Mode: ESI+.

{"spectrumId": "S1", "pepmass": 447.2026, "precursorCharge": "1+", "mass": [85.030,133.066,137.061,157.066,159.082,183.082,197.098,201.129,213.128,227.144,228.147,253.160,254.163,271.170], "relInt": [13,98,12,64,64,12,22,13,14,83,16,100,23,32], "ann": ["C4H5O2+","C9H9O+","C8H9O2+","C11H9O+","C11H11O+","C13H11O+","C14H13O+","C14H17O+","C15H17O+","C16H19O+","","C18H21O+ (C6H10O7 lost)","","C18H23O2+ (C6H8O6 lost)"]}
Assignment: Ion formula C24H31O8+; adduct and structure open. RT 218 s.
Chance of each structure: 16-Glucuronide-estriol, CC12CCC3c4ccc(O)cc4CCC3C1CC(OC1OC(C(=O)O)C(O)C(O)C1O)C2O as [M+H-H2O]+ 0.30 | Estrone-3-(beta-D-glucuronide), CC12CCC3c4ccc(OC5OC(C(=O)O)C(O)C(O)C5O)cc4CCC3C1CCC2=O as [M+H]+ 0.21 | 16alpha,17alpha-estriol 17-O-(beta-glucuronate), CC12CCC3c4ccc(O)cc4CCC3C1CC(O)C2OC1OC(C(=O)O)C(O)C(O)C1O as [M+H-H2O]+ 0.20 | CC12CCC3c4ccc(O)cc4CCC3C1CCC2(O)OC1OC(C(=O)O)C(O)C(O)C1O as [M+H-H2O]+ 0.05 | none of these 0.24

{"spectrumId": "S2", "pepmass": 465.2133, "precursorCharge": "1+", "mass": [95.014,133.066,141.020,149.133,157.066,159.029,159.082,165.092,197.097,227.145,235.171,253.161,254.164,271.170], "relInt": [13,50,100,16,35,10,27,13,13,47,13,89,17,26], "ann": ["C5H3O2+","C9H9O+","C6H5O4+","C11H17+","C11H9O+","C6H7O5+","C11H11O+","C10H13O2+","C14H13O+","C16H19O+","C15H23O2+","C18H21O+","","C18H23O2+ (C6H10O7 lost)"]}
Assignment: Tentative composition C24H33O9+. Another ion of the same compound would help confirm this. RT 218 s.

{"spectrumId": "S3", "pepmass": 492.1874, "precursorCharge": "1+", "mass": [107.051,133.066,134.070,141.020,145.065,149.060,263.108,264.110,281.118,282.122,293.148,299.128,300.131,321.109], "relInt": [40,100,11,17,11,13,45,9,66,13,42,49,14,10], "ann": ["C7H7O+","C9H9O+","","C6H5O4+","C10H9O+","C9H9O2+","C18H15O2+","","C18H17O3+","","","C18H19O4+ (C6H11NO6 lost)","",""]}
Assignment: Ion formula C24H30NO10+; adduct and structure open. RT 228 s.

{"spectrumId": "S4", "pepmass": 274.1454, "precursorCharge": "1+", "mass": [105.071,115.056,123.045,133.066,143.051,147.045,151.100,152.107,161.061,171.045,189.055,190.058,201.056,274.144], "relInt": [7,28,26,18,16,28,10,8,26,15,100,13,5,22], "ann": ["C8H9+ (C8H11NO3 lost)","C9H7+ (C7H13NO3 lost)","C7H7O2+ (C9H13NO lost)","C9H9O+ (C7H11NO2 lost)","C10H7O+ (C6H13NO2 lost)","C9H7O2+ (C7H13NO lost)","","C9H14NO+ (C7H6O2 lost)","C10H9O2+ (C6H11NO lost)","C11H7O2+ (C5H13NO lost)","C11H9O3+ (C5H11N lost)","","C12H9O3+ (C4H11N lost)","precursor"]}
Assignment: Ion formula C16H20NO3+; adduct and structure open. RT 244 s.

{"spectrumId": "S5", "pepmass": 370.2601, "precursorCharge": "1+", "mass": [81.069,85.030,95.087,112.078,133.104,144.103,161.062,175.149,189.056,190.057,274.144,275.145,354.102,370.258], "relInt": [7,40,14,7,14,12,18,7,56,9,100,11,22,8], "ann": ["C6H9+","C4H5O2+","C7H11+","","","C7H14NO2+","C10H9O2+","C13H19+ (C7H17NO5 lost)","C11H9O3+ (C9H27NO2 lost)","","","","","precursor"]}
Assignment: acylcarnitine; CAR 13:2;O; C20H35NO5; [M+H]+. The places of the oxygens and of any double bond are not determined. RT 251 s.

{"spectrumId": "S6", "pepmass": 498.2706, "precursorCharge": "1+", "mass": [141.019,197.134,199.149,211.149,213.165,231.175,251.181,252.185,269.192,270.195,287.202,288.206,305.212,327.197], "relInt": [40,10,13,10,41,31,62,16,83,19,100,19,11,9], "ann": ["C6H5O4+","C15H17+","C15H19+","C16H19+","C16H21+","C16H23O+","C19H23+","","C19H25O+","","C19H27O2+","","C19H29O3+ (C6H11NO6 lost)",""]}
Assignment: C25H40NO9+; most likely C25H36O9 as [M+NH4]+. No structure assigned. RT 258 s.
Chance of each structure for C25H36O9 [M+NH4]+: 11-Oxo-androsterone glucuronide, CC12CC(=O)C3C(CCC4CC(OC5OC(C(=O)O)C(O)C(O)C5O)CCC43C)C1CCC2=O 0.10 | none of these 0.90

{"spectrumId": "S7", "pepmass": 486.2344, "precursorCharge": "1+", "mass": [137.061,141.019,161.061,163.077,177.092,178.095,189.092,229.089,247.170,257.156,275.165,337.253,412.286,413.280], "relInt": [38,19,11,18,100,14,16,13,14,20,42,13,13,10], "ann": ["C8H9O2+","C6H5O4+","C10H9O2+","C10H11O2+","C11H13O2+","","C12H13O2+","C14H13O3+","C16H23O2+","C17H21O2+","C17H23O3+","","",""]}
Assignment: C23H36NO10+; most likely C23H32O10 as [M+NH4]+. No structure assigned. RT 263 s.

{"spectrumId": "S8", "pepmass": 528.2634, "precursorCharge": "1+", "mass": [145.102,159.119,161.134,201.165,215.181,297.222,309.259,310.263,319.244,337.253,355.264,356.267,412.285,430.296], "relInt": [14,15,13,13,24,23,100,22,19,44,76,20,14,43], "ann": ["C11H13+","C12H15+","C12H17+","C15H21+","C16H23+","C21H29O+","C23H33+","","C24H31+","C24H33O+ (C2H9NO7S lost)","C24H35O2+ (C2H7NO6S lost)","","",""]}
Assignment: Ion formula C26H42NO8S+; adduct and structure open. RT 266 s.

{"spectrumId": "S9", "pepmass": 500.2870, "precursorCharge": "1+", "mass": [85.029,141.019,159.117,201.166,215.181,243.213,253.197,254.200,271.207,272.209,289.218,290.221,328.249,329.212], "relInt": [13,30,8,10,34,8,62,12,100,25,36,10,7,10], "ann": ["C4H5O2+","C6H5O4+","","C15H21+","C16H23+","C18H27+","C19H25+","","C19H27O+","","C19H29O2+","","C18H34NO4+ (C7H8O5 lost)",""]}
Assignment: C25H42NO9+; most likely C25H38O9 as [M+NH4]+. No structure assigned. RT 269 s.
Chance of each structure for C25H38O9 [M+NH4]+: 11-beta-hydroxyandrosterone-3-glucuronide, CC12CC(O)C3C(CCC4CC(OC5OC(C(=O)O)C(O)C(O)C5O)CCC43C)C1CCC2=O 0.23 | none of these 0.77

{"spectrumId": "S10", "pepmass": 338.2340, "precursorCharge": "1+", "mass": [79.056,85.030,91.055,93.071,107.087,133.102,135.118,144.103,159.120,177.129,203.145,219.175,220.178,338.233], "relInt": [17,100,11,37,34,20,52,23,10,16,12,95,10,47], "ann": ["C6H7+","C4H5O2+","C7H7+","C7H9+","C8H11+","C10H13+","C10H15+","C7H14NO2+ (C12H18O2 lost)","","C12H17O+ (C7H15NO3 lost)","C14H19O+ (C5H13NO3 lost)","C15H23O+ (C4H9NO3 lost)","","precursor"]}
Assignment: Ion formula C19H32NO4+; adduct and structure open. RT 279 s.

{"spectrumId": "S11", "pepmass": 274.1848, "precursorCharge": "1+", "mass": [69.071,81.071,85.012,93.071,95.087,105.070,109.102,119.088,133.103,135.118,137.134,161.134,169.106,229.127], "relInt": [19,60,16,23,79,17,19,34,21,31,36,33,100,18], "ann": ["C5H9+","C6H9+ (C8H19NO2S lost)","C4H5S+ (C10H23NO2 lost)","C7H9+ (C7H19NO2S lost)","C7H11+ (C7H17NO2S lost)","C8H9+ (C6H19NO2S lost)","C8H13+ (C6H15NO2S lost)","C9H11+ (C5H17NO2S lost)","C10H13+ (C4H15NO2S lost)","C10H15+ (C4H13NO2S lost)","C10H17+ (C4H11NO2S lost)","C12H17+ (C2H11NO2S lost)","C10H17S+ (C4H11NO2 lost)","C12H21O2S+ (C2H7N lost)"]}
Assignment: Tentative composition C14H28NO2S+. RT 284 s.

{"spectrumId": "S12", "pepmass": 626.3538, "precursorCharge": "1+", "mass": [158.083,161.134,201.165,215.181,229.160,321.259,339.270,340.273,381.316,414.301,415.305,416.307,432.311,623.031], "relInt": [5,3,3,6,4,11,25,6,6,100,30,5,7,6], "ann": ["","C12H17+","C15H21+","C16H23+","C16H21O+","C24H33+","C24H35O+","","","","","","",""]}
Assignment: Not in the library, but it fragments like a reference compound (CC(CCC(=O)O)C1CCC2C3CCC4CC(OC5OC(C(=O)O)C(O)C(O)C5O)CCC4(C)C3CC(O)C12C) offset by +57.0215 = +C2H3NO. 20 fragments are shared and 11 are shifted. That gives C32H51NO11 ([M+H]+). The formula is firmer than the structure. RT 290 s.

{"spectrumId": "S13", "pepmass": 568.3492, "precursorCharge": "1+", "mass": [141.019,215.180,229.159,257.229,283.242,321.260,322.264,339.270,340.271,355.266,356.296,357.300,374.306,511.230], "relInt": [6,10,6,8,6,12,6,35,8,7,100,27,6,11], "ann": ["C6H5O4+","C16H23+","C16H21O+","C19H29+","","","","C24H35O+","","C24H35O2+","C24H38NO+","","",""]}
Assignment: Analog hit: 23-carboxy-7-hydroxy-24-norcholan-3-yl b-D-glucopyranosiduronic acid | CC(CCC(=O)O)C1CCC2C3C(O)CC4CC(OC5OC(C(=O)O)C(O)C(O)C5O)CCC4(C)C3CCC12C | [M+H]+ | delta -0.9840 | +HN -O. 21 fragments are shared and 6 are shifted. Likely C30H49NO9, observed as [M+H]+. The scaffold is a hypothesis. RT 292 s.

{"spectrumId": "S14", "pepmass": 493.2796, "precursorCharge": "1+", "mass": [145.103,147.118,149.134,159.119,161.134,189.127,250.178,255.211,257.227,281.226,299.238,300.242,317.250,319.191], "relInt": [9,11,14,10,18,12,9,8,10,33,100,23,42,8], "ann": ["C11H13+","C11H15+","C11H17+","C12H15+","C12H17+","","","C19H27+","C19H29+","C21H29+","C21H31O+ (C6H10O7 lost)","","C21H33O2+ (C6H8O6 lost)","C19H27O4+ (C8H14O4 lost)"]}
Assignment: Ion formula C27H41O8+; adduct and structure open. RT 299 s.

{"spectrumId": "S15", "pepmass": 438.2979, "precursorCharge": "1+", "mass": [83.085,95.087,109.102,111.119,121.103,135.116,139.111,141.020,153.128,191.181,192.186,209.191,227.202,438.298], "relInt": [4,3,3,4,5,3,3,10,6,20,4,20,12,100], "ann": ["","C7H11+","C8H13+","","C9H13+","","C7H16NaO+","","C10H17O+","C14H23+","","","C14H27O2+","precursor"]}
Assignment: Ion formula C26H41NNaO3+; adduct and structure open. Another ion of the same compound would help confirm this. RT 308 s.

{"spectrumId": "S16", "pepmass": 305.1609, "precursorCharge": "1+", "mass": [68.999,87.008,98.988,111.009,129.019,130.023,139.004,140.007,157.013], "relInt": [8,7,4,56,94,7,100,11,25], "ann": ["","C3H3O3+","","C5H3O3+ (C9H22O4 lost)","C5H5O4+ (C9H20O3 lost)","","","","C6H5O5+ (C8H20O2 lost)"]}
Assignment: C14H25O7+; most likely C14H24O7 as [M+H]+. No structure assigned. Class: Carboxylic acids and derivatives. RT 310 s.
Chance of each structure for C14H24O7 [M+H]+: CCCCOC(=O)CC(O)(CC(=O)OCC)C(=O)OCC 0.06 | 5-butoxy-3-butoxycarbonyl-3-hydroxy-5-oxopentanoic acid, CCCCOC(=O)CC(O)(CC(=O)O)C(=O)OCCCC 0.05 | 1,3-Dibutyl citrate, CCCCOC(=O)CC(O)(CC(=O)OCCCC)C(=O)O 0.05 | none of these 0.84

{"spectrumId": "S17", "pepmass": 591.3146, "precursorCharge": "1+", "mass": [199.021,217.035,397.309,415.283,416.285,417.292,433.291,434.292,591.313], "relInt": [2,3,2,100,27,5,6,2,27], "ann": ["C6H8NaO6+","","","C24H40NaO4+ (C6H8O6 lost)","","","","","precursor"]}
Assignment: Level 2: C30H48O10 | [M+Na]+ | CC(CCC(=O)O)C1CCC2C3CCC4CC(OC5OC(C(=O)O)C(O)C(O)C5O)CCC4(C)C3CC(O)C12C A positional isomer or stereoisomer could give the same spectrum. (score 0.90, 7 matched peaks). RT 318 s.

{"spectrumId": "S18", "pepmass": 519.2576, "precursorCharge": "1+", "mass": [107.086,109.105,121.103,149.097,149.135,199.022,217.035,275.104,325.215,326.217,341.215,343.225,344.229,345.232], "relInt": [3,3,4,3,2,10,6,5,20,6,4,100,29,6], "ann": ["","","C9H13+","","","C6H8NaO6+","","","C20H30NaO2+ (C6H10O7 lost)","","C22H29O3+ (C4H11NaO6 lost)","C20H32NaO3+ (C6H8O6 lost)","",""]}
Assignment: C26H40NaO9+; most likely C26H40O9 as [M+Na]+. No structure assigned. RT 320 s.

{"spectrumId": "S19", "pepmass": 387.2543, "precursorCharge": "1+", "mass": [155.087,169.103,171.119,173.097,183.119,195.120,197.135,209.133,210.140,211.149,311.202,351.233,369.243,370.247], "relInt": [51,24,18,43,42,27,25,23,38,25,83,23,100,29], "ann": ["C12H11+","C13H13+","C13H15+","C12H13O+","C14H15+","C15H15+ (C9H20O4 lost)","C15H17+ (C9H18O4 lost)","C16H17+ (C8H18O4 lost)","","C16H19+ (C8H16O4 lost)","C21H27O2+ (C3H8O2 lost)","C24H31O2+ (2 H2O lost)","C24H33O3+ (H2O lost)",""]}
Assignment: Ion formula C24H35O4+; adduct and structure open. RT 321 s.
Chance of each structure: 12alpha-hydroxy-3-oxochola-4,6-dien-24-oate, CC(CCC(=O)O)C1CCC2C3C=CC4=CC(=O)CCC4(C)C3CC(O)C12C as [M+H]+ 0.30 | 7alpha,12alpha-dihydroxy-3-oxochol-4-en-24-oate, CC(CCC(=O)O)C1CCC2C3C(O)CC4=CC(=O)CCC4(C)C3CC(O)C12C as [M+H-H2O]+ 0.05 | none of these 0.65

{"spectrumId": "S20", "pepmass": 265.1449, "precursorCharge": "1+", "mass": [84.961,105.072,121.031,123.045,135.045,136.053,137.059,144.994,153.056,163.112,167.072,191.108,223.134,224.138], "relInt": [5,5,4,11,51,6,4,7,27,5,32,4,100,10], "ann": ["","C8H9+ (C7H12O4 lost)","","C7H7O2+ (C8H14O2 lost)","C8H7O2+ (C7H14O2 lost)","","","","C8H9O3+ (C7H12O lost)","C11H15O+ (C4H6O3 lost)","C9H11O3+ (C6H10O lost)","C12H15O2+ (C3H6O2 lost)","C13H19O3+ (C2H2O lost)",""]}
Assignment: Ion formula C15H21O4+; adduct and structure open. RT 375 s.

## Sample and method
Source: Homo sapiens
Acquired on: maXis
Sample: clinical group: pregnant; method: C18 RP-UHPLC, positive, Bruker maXis Impact; material: urine; treatment: after probiotic supplement
Data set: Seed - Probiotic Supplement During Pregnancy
